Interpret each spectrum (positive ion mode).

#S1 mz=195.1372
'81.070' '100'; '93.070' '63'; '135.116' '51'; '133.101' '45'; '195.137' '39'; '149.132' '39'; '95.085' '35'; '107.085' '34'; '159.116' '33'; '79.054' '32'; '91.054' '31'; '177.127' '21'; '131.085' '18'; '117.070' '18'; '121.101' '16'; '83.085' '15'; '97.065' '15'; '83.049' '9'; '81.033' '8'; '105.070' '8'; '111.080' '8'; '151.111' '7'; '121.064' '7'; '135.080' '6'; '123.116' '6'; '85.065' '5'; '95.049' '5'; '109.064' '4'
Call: Composition C12H19O2+; not identified further. Estimated probability 1.00. Retention time: 233 s.
Annotated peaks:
m/z 79.054 C6H7+
m/z 81.033 C5H5O+
m/z 81.070 C6H9+
m/z 83.049 C5H7O+
m/z 83.085 C6H11+
m/z 85.065 C5H9O+
m/z 91.054 C7H7+
m/z 93.070 C7H9+
m/z 95.049 C6H7O+
m/z 95.085 C7H11+
m/z 97.065 C6H9O+
m/z 105.070 C8H9+
m/z 107.085 C8H11+
m/z 109.064 C7H9O+
m/z 111.080 C7H11O+
m/z 117.070 C9H9+
m/z 121.064 C8H9O+
m/z 121.101 C9H13+
m/z 123.116 C9H15+
m/z 131.085 C10H11+
m/z 133.101 C10H13+
m/z 135.080 C9H11O+
m/z 135.116 C10H15+
m/z 149.132 C11H17+
m/z 151.111 C10H15O+
m/z 159.116 C12H15+
m/z 177.127 C12H17O+
m/z 195.137 precursor

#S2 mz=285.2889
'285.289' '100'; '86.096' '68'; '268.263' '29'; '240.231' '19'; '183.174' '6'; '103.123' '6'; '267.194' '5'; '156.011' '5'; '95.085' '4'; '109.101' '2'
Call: Ion C17H37N2O+, likely [M+H]+ of C17H36N2O; structure open. Estimated probability 0.88. Retention time: 241 s.
Annotated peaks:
m/z 86.096 C5H12N+
m/z 95.085 C7H11+
m/z 103.123 C5H15N2+
m/z 183.174 C12H23O+
m/z 240.231 C15H30NO+
m/z 268.263 C17H34NO+
m/z 285.289 precursor

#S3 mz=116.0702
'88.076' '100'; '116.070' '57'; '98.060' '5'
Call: Composition C5H10NO2+; not identified further. Estimated probability 1.00. Retention time: 242 s.
Annotated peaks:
m/z 88.076 C4H10NO+
m/z 98.060 C5H8NO+
m/z 116.070 precursor

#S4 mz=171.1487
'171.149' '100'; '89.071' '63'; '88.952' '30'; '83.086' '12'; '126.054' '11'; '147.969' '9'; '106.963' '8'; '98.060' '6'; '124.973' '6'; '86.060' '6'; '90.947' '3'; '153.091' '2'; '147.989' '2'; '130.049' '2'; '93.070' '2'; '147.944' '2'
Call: Ion C9H19N2O+, likely [M+H]+ of C9H18N2O; structure open. Estimated probability 0.93. Retention time: 243 s.
Annotated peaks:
m/z 83.086 C6H11+
m/z 86.060 C4H8NO+
m/z 89.071 C3H9N2O+
m/z 98.060 C5H8NO+
m/z 171.149 precursor
Chance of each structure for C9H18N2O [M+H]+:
2-amino-N-cyclohexylpropanamide, CC(N)C(=O)NC1CCCCC1, p=14%
1-Cyclohexyl-3-ethylurea, CCNC(=O)NC1CCCCC1, p=6%
something else, p=80%

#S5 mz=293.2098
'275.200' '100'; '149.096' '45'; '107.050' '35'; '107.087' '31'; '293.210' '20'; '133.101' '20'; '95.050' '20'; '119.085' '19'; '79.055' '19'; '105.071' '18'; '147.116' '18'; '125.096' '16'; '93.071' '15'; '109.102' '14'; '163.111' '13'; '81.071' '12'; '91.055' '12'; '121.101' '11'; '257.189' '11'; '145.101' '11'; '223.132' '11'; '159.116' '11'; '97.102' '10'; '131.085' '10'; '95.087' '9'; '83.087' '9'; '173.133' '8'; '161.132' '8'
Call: Composition C18H29O3+; not identified further. Estimated probability 1.00. Retention time: 250 s.
Annotated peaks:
m/z 119.085 C9H11+
m/z 121.101 C9H13+
m/z 125.096 C8H13O+
m/z 131.085 C10H11+
m/z 133.101 C10H13+
m/z 145.101 C11H13+
m/z 147.116 C11H15+
m/z 149.096 C10H13O+
m/z 159.116 C12H15+
m/z 161.132 C12H17+
m/z 163.111 C11H15O+
m/z 223.132 C13H19O3+
m/z 257.189 C18H25O+
m/z 275.200 C18H27O2+
m/z 293.210 precursor

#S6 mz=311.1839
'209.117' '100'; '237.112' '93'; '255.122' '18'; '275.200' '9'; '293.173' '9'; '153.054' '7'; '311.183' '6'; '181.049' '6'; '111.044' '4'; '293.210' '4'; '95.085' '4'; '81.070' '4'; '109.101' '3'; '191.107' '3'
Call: Best ion formula, uncertain: C17H27O5+. Estimated probability 0.83. Retention time: 252 s.
Annotated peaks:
m/z 111.044 C6H7O2+
m/z 153.054 C8H9O3+
m/z 181.049 C9H9O4+
m/z 209.117 C12H17O3+
m/z 237.112 C13H17O4+
m/z 255.122 C13H19O5+
m/z 293.173 C17H25O4+
m/z 311.183 precursor

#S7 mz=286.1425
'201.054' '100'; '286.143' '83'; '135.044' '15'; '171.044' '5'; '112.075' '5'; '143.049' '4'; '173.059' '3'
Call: [M+H]+, C17H19NO3, C1CCCN(C(=O)C=CC=Cc2ccc3c(c2)OCO3)C1, Piperine [level 2]. Retention time: 256 s.
Annotated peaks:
m/z 112.075 C6H10NO+ (*C(=O)N1CCCCC1)
m/z 135.044 C8H7O2+
m/z 143.049 C10H7O+
m/z 171.044 C11H7O2+
m/z 173.059 C11H9O2+ (*C=CC=Cc1ccc2c(c1)OCO2)
m/z 201.054 C12H9O3+ (*C(=O)C=CC=Cc1ccc2c(c1)OCO2)
m/z 286.143 precursor

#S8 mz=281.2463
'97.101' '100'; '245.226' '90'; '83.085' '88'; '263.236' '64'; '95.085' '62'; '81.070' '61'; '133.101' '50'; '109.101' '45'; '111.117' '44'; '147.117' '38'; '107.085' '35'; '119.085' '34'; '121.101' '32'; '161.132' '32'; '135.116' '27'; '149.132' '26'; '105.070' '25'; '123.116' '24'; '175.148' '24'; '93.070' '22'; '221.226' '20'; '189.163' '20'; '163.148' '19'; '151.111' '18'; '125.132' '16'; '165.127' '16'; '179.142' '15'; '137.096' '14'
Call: Ion C18H33O2+, likely [M+H]+ of C18H32O2; structure open. Class: Fatty Acyls. Estimated probability 0.82. Retention time: 259 s.
Annotated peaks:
m/z 81.070 C6H9+
m/z 83.085 C6H11+
m/z 93.070 C7H9+
m/z 95.085 C7H11+
m/z 97.101 C7H13+
m/z 105.070 C8H9+
m/z 107.085 C8H11+
m/z 109.101 C8H13+
m/z 111.117 C8H15+
m/z 119.085 C9H11+
m/z 121.101 C9H13+
m/z 123.116 C9H15+
m/z 125.132 C9H17+
m/z 133.101 C10H13+
m/z 135.116 C10H15+
m/z 137.096 C9H13O+
m/z 147.117 C11H15+
m/z 149.132 C11H17+
m/z 151.111 C10H15O+
m/z 163.148 C12H19+
m/z 165.127 C11H17O+
m/z 179.142 C12H19O+
m/z 221.226 C16H29+
m/z 245.226 C18H29+
m/z 263.236 C18H31O+

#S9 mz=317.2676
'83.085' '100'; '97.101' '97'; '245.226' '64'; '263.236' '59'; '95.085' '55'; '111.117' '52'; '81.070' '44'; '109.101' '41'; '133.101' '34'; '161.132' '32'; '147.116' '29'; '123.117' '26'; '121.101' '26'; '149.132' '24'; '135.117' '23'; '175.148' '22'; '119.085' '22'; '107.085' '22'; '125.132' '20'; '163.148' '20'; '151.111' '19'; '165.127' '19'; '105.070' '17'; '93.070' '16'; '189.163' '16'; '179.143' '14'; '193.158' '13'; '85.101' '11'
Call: Level 3: related to the [M+H]+ ion of 8-hydroxy-8-(3-octyloxiran-2-yl)octanoic acid, CCCCCCCCC1OC1C(O)CCCCCCC(=O)O, with +H2 (+2.0157 Da). Ion C18H37O4+, neutral C18H36O4. The formula is firmer than the structure. Retention time: 260 s.
Annotated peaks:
m/z 81.070 C6H9+
m/z 83.085 C6H11+
m/z 85.101 C6H13+
m/z 93.070 C7H9+
m/z 95.085 C7H11+
m/z 97.101 C7H13+
m/z 105.070 C8H9+
m/z 107.085 C8H11+
m/z 109.101 C8H13+
m/z 111.117 C8H15+
m/z 119.085 C9H11+
m/z 121.101 C9H13+
m/z 123.117 C9H15+
m/z 125.132 C9H17+
m/z 133.101 C10H13+
m/z 135.117 C10H15+
m/z 147.116 C11H15+
m/z 149.132 C11H17+
m/z 151.111 C10H15O+
m/z 161.132 C12H17+
m/z 163.148 C12H19+
m/z 165.127 C11H17O+
m/z 245.226 C18H29+
m/z 263.236 C18H31O+

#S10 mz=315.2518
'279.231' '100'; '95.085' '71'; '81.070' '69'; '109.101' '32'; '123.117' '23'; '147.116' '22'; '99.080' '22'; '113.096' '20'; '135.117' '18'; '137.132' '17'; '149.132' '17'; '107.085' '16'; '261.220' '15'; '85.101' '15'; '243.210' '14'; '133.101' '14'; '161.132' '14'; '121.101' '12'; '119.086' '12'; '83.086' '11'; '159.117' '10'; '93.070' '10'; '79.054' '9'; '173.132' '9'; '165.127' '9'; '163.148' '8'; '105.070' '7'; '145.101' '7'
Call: Ion C18H35O4+, likely [M+H]+ of C18H34O4; structure open. Estimated probability 0.81. Retention time: 261 s.
Annotated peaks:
m/z 79.054 C6H7+
m/z 81.070 C6H9+
m/z 83.086 C6H11+
m/z 85.101 C6H13+
m/z 93.070 C7H9+
m/z 95.085 C7H11+
m/z 99.080 C6H11O+
m/z 105.070 C8H9+
m/z 107.085 C8H11+
m/z 109.101 C8H13+
m/z 113.096 C7H13O+
m/z 119.086 C9H11+
m/z 121.101 C9H13+
m/z 123.117 C9H15+
m/z 133.101 C10H13+
m/z 135.117 C10H15+
m/z 137.132 C10H17+
m/z 145.101 C11H13+
m/z 147.116 C11H15+
m/z 149.132 C11H17+
m/z 159.117 C12H15+
m/z 161.132 C12H17+
m/z 163.148 C12H19+
m/z 165.127 C11H17O+
m/z 173.132 C13H17+
m/z 243.210 C18H27+
m/z 261.220 C18H29O+
m/z 279.231 C18H31O2+
Chance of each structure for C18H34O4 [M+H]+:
18-hydroxy-(9,10)-epoxy-octadecanoate, O=C(O)CCCCCCCC1OC1CCCCCCCCO, p=10%
something else, p=90%

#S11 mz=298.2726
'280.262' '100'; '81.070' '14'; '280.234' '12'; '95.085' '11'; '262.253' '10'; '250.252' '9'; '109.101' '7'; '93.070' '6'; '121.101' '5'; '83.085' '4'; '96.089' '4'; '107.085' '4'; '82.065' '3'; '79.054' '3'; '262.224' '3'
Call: Ion C18H36NO2+, likely [M+H]+ of C18H35NO2; structure open. Estimated probability 0.85. Retention time: 264 s.
Annotated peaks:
m/z 81.070 C6H9+
m/z 83.085 C6H11+
m/z 93.070 C7H9+
m/z 95.085 C7H11+
m/z 109.101 C8H13+
m/z 121.101 C9H13+
m/z 250.252 C17H32N+
m/z 262.253 C18H32N+
m/z 280.262 C18H34NO+

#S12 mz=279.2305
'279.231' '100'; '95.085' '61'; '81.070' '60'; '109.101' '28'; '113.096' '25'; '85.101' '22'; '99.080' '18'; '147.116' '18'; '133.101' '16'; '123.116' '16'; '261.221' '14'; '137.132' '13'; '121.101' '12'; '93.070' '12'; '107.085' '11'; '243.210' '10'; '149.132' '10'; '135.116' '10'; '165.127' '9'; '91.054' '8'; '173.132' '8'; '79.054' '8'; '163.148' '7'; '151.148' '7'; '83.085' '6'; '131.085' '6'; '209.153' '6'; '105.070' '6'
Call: Composition C18H31O2+; not identified further. Estimated probability 1.00. Retention time: 268 s.
Annotated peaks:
m/z 79.054 C6H7+
m/z 81.070 C6H9+
m/z 83.085 C6H11+
m/z 85.101 C6H13+
m/z 91.054 C7H7+
m/z 93.070 C7H9+
m/z 95.085 C7H11+
m/z 99.080 C6H11O+
m/z 105.070 C8H9+
m/z 107.085 C8H11+
m/z 109.101 C8H13+
m/z 113.096 C7H13O+
m/z 121.101 C9H13+
m/z 123.116 C9H15+
m/z 131.085 C10H11+
m/z 133.101 C10H13+
m/z 135.116 C10H15+
m/z 137.132 C10H17+
m/z 147.116 C11H15+
m/z 149.132 C11H17+
m/z 151.148 C11H19+
m/z 163.148 C12H19+
m/z 165.127 C11H17O+
m/z 209.153 C13H21O2+
m/z 243.210 C18H27+
m/z 261.221 C18H29O+
m/z 279.231 precursor

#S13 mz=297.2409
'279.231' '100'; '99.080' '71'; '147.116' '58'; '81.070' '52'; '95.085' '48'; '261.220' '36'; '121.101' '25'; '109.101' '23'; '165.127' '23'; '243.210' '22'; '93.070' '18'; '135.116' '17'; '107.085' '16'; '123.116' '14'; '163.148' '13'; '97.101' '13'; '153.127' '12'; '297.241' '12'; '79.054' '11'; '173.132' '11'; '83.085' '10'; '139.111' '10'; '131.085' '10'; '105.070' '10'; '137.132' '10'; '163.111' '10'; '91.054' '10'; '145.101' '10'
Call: Composition C18H33O3+; not identified further. Estimated probability 1.00. Retention time: 271 s.
Annotated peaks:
m/z 79.054 C6H7+
m/z 81.070 C6H9+
m/z 83.085 C6H11+
m/z 91.054 C7H7+
m/z 93.070 C7H9+
m/z 95.085 C7H11+
m/z 97.101 C7H13+
m/z 99.080 C6H11O+
m/z 105.070 C8H9+
m/z 107.085 C8H11+
m/z 109.101 C8H13+
m/z 121.101 C9H13+
m/z 123.116 C9H15+
m/z 131.085 C10H11+
m/z 135.116 C10H15+
m/z 137.132 C10H17+
m/z 139.111 C9H15O+
m/z 145.101 C11H13+
m/z 147.116 C11H15+
m/z 153.127 C10H17O+
m/z 163.111 C11H15O+
m/z 163.148 C12H19+
m/z 165.127 C11H17O+
m/z 243.210 C18H27+
m/z 261.220 C18H29O+
m/z 279.231 C18H31O2+
m/z 297.241 precursor

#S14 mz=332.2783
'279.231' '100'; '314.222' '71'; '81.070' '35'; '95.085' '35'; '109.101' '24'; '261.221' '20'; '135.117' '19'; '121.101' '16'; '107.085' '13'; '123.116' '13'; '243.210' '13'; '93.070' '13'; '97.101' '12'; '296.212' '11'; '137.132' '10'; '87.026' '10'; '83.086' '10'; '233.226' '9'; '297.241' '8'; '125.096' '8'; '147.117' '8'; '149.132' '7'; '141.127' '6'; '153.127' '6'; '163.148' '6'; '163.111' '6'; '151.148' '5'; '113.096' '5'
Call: Ion C18H38NO4+, likely [M+NH4]+ of C18H34O4; structure open. Estimated probability 0.95. Retention time: 273 s.
Annotated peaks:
m/z 81.070 C6H9+
m/z 83.086 C6H11+
m/z 93.070 C7H9+
m/z 95.085 C7H11+
m/z 97.101 C7H13+
m/z 107.085 C8H11+
m/z 109.101 C8H13+
m/z 113.096 C7H13O+
m/z 121.101 C9H13+
m/z 123.116 C9H15+
m/z 125.096 C8H13O+
m/z 135.117 C10H15+
m/z 137.132 C10H17+
m/z 141.127 C9H17O+
m/z 147.117 C11H15+
m/z 149.132 C11H17+
m/z 151.148 C11H19+
m/z 153.127 C10H17O+
m/z 163.111 C11H15O+
m/z 163.148 C12H19+
m/z 233.226 C17H29+
m/z 243.210 C18H27+
m/z 261.221 C18H29O+
m/z 279.231 C18H31O2+
m/z 297.241 C18H33O3+

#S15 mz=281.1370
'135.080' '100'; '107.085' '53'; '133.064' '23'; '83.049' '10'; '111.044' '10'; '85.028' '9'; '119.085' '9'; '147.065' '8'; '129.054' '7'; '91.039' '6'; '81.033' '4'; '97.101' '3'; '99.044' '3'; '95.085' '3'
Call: Composition C15H21O5+; not identified further. Estimated probability 0.99. Retention time: 274 s.
Annotated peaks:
m/z 83.049 C5H7O+
m/z 85.028 C4H5O2+
m/z 91.039 C3H7O3+
m/z 107.085 C8H11+
m/z 111.044 C6H7O2+
m/z 119.085 C9H11+
m/z 129.054 C6H9O3+
m/z 133.064 C9H9O+
m/z 135.080 C9H11O+
m/z 147.065 C6H11O4+
Chance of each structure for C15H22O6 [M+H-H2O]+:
Cc1ccc(C2OC(CO)C(O)C(C(O)CO)O2)cc1C, p=9%
Cc1ccc(C2OCC(O)C(C(O)C(O)CO)O2)c(C)c1, p=5%
something else, p=86%

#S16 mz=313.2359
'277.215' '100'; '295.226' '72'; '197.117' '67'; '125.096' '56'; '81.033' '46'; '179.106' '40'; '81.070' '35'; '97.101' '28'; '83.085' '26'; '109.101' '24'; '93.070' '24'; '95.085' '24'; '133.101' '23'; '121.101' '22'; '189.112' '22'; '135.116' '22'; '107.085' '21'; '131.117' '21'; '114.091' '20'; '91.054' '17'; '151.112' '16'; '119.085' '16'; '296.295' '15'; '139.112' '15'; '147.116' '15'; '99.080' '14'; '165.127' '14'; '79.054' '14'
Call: Composition C18H33O4+; not identified further. Estimated probability 1.00. Retention time: 277 s.
Annotated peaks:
m/z 79.054 C6H7+
m/z 81.033 C5H5O+
m/z 81.070 C6H9+
m/z 83.085 C6H11+
m/z 91.054 C7H7+
m/z 93.070 C7H9+
m/z 95.085 C7H11+
m/z 97.101 C7H13+
m/z 99.080 C6H11O+
m/z 107.085 C8H11+
m/z 109.101 C8H13+
m/z 119.085 C9H11+
m/z 121.101 C9H13+
m/z 125.096 C8H13O+
m/z 133.101 C10H13+
m/z 135.116 C10H15+
m/z 139.112 C9H15O+
m/z 147.116 C11H15+
m/z 151.112 C10H15O+
m/z 165.127 C11H17O+
m/z 189.112 C9H17O4+
m/z 197.117 C11H17O3+
m/z 277.215 C18H29O2+
m/z 295.226 C18H31O3+

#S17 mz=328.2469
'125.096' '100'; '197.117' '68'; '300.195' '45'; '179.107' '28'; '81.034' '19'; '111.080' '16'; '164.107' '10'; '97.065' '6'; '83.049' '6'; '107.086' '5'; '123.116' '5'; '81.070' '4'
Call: Ion C18H34NO4+, likely [M+NH4]+ of C18H30O4; structure open. Estimated probability 0.91. Retention time: 280 s.
Annotated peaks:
m/z 81.034 C5H5O+
m/z 81.070 C6H9+
m/z 83.049 C5H7O+
m/z 97.065 C6H9O+
m/z 107.086 C8H11+
m/z 111.080 C7H11O+
m/z 123.116 C9H15+
m/z 125.096 C8H13O+
m/z 164.107 C10H14NO+
m/z 179.107 C11H15O2+
m/z 197.117 C11H17O3+

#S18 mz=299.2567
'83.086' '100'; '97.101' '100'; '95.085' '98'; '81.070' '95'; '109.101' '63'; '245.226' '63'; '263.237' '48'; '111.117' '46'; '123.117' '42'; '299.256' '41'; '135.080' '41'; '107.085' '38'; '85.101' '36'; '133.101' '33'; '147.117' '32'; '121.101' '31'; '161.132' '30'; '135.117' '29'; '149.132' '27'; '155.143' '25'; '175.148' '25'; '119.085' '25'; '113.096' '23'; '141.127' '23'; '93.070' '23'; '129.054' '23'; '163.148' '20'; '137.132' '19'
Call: Composition C18H35O3+; not identified further. Estimated probability 1.00. Retention time: 283 s.
Annotated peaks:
m/z 81.070 C6H9+
m/z 83.086 C6H11+
m/z 85.101 C6H13+
m/z 93.070 C7H9+
m/z 95.085 C7H11+
m/z 97.101 C7H13+
m/z 107.085 C8H11+
m/z 109.101 C8H13+
m/z 111.117 C8H15+
m/z 113.096 C7H13O+
m/z 119.085 C9H11+
m/z 121.101 C9H13+
m/z 123.117 C9H15+
m/z 129.054 C6H9O3+
m/z 133.101 C10H13+
m/z 135.080 C9H11O+
m/z 135.117 C10H15+
m/z 137.132 C10H17+
m/z 141.127 C9H17O+
m/z 147.117 C11H15+
m/z 149.132 C11H17+
m/z 155.143 C10H19O+
m/z 161.132 C12H17+
m/z 163.148 C12H19+
m/z 245.226 C18H29+
m/z 263.237 C18H31O+
m/z 299.256 precursor

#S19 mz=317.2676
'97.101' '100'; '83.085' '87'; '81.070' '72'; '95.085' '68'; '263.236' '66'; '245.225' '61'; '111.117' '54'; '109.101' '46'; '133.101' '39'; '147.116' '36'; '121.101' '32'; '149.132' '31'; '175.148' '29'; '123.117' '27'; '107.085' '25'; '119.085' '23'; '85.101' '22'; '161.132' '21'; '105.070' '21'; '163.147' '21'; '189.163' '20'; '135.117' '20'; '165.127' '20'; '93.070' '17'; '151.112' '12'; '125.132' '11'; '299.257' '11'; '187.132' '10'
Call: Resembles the [M+H]+ spectrum of 8-hydroxy-8-(3-octyloxiran-2-yl)octanoic acid (CCCCCCCCC1OC1C(O)CCCCCCC(=O)O, m/z 315.2530); the precursor differs by +H2. So [M+H]+ of C18H36O4. The scaffold is a hypothesis. Retention time: 284 s.
Annotated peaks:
m/z 81.070 C6H9+
m/z 83.085 C6H11+
m/z 85.101 C6H13+
m/z 93.070 C7H9+
m/z 95.085 C7H11+
m/z 97.101 C7H13+
m/z 105.070 C8H9+
m/z 107.085 C8H11+
m/z 109.101 C8H13+
m/z 111.117 C8H15+
m/z 119.085 C9H11+
m/z 121.101 C9H13+
m/z 123.117 C9H15+
m/z 125.132 C9H17+
m/z 133.101 C10H13+
m/z 135.117 C10H15+
m/z 147.116 C11H15+
m/z 149.132 C11H17+
m/z 151.112 C10H15O+
m/z 161.132 C12H17+
m/z 163.147 C12H19+
m/z 165.127 C11H17O+
m/z 245.225 C18H29+
m/z 263.236 C18H31O+

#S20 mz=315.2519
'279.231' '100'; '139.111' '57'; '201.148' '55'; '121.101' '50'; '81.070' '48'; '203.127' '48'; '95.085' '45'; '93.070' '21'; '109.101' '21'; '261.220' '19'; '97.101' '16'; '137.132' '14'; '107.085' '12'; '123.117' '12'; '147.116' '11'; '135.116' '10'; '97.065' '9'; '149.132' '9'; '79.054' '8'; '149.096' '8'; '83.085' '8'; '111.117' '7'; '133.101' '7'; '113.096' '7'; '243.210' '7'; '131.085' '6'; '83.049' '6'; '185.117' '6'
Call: Ion C18H35O4+, likely [M+H]+ of C18H34O4; structure open. Estimated probability 0.92. Retention time: 286 s.
Annotated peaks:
m/z 79.054 C6H7+
m/z 81.070 C6H9+
m/z 83.049 C5H7O+
m/z 83.085 C6H11+
m/z 93.070 C7H9+
m/z 95.085 C7H11+
m/z 97.065 C6H9O+
m/z 97.101 C7H13+
m/z 107.085 C8H11+
m/z 109.101 C8H13+
m/z 111.117 C8H15+
m/z 113.096 C7H13O+
m/z 121.101 C9H13+
m/z 123.117 C9H15+
m/z 131.085 C10H11+
m/z 133.101 C10H13+
m/z 135.116 C10H15+
m/z 137.132 C10H17+
m/z 139.111 C9H15O+
m/z 147.116 C11H15+
m/z 149.096 C10H13O+
m/z 149.132 C11H17+
m/z 185.117 C10H17O3+
m/z 201.148 C11H21O3+
m/z 203.127 C10H19O4+
m/z 243.210 C18H27+
m/z 261.220 C18H29O+
m/z 279.231 C18H31O2+

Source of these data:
Source: Homo sapiens
Acquired on: Q Exactive
Study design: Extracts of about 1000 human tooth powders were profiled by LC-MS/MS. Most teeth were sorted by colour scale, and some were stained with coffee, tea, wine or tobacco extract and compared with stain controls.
Material: tooth powder
Clinical group: no disease reported
Extract: methanol-water (1:1)
Method: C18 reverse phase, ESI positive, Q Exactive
Study: phase2 1000 teeth
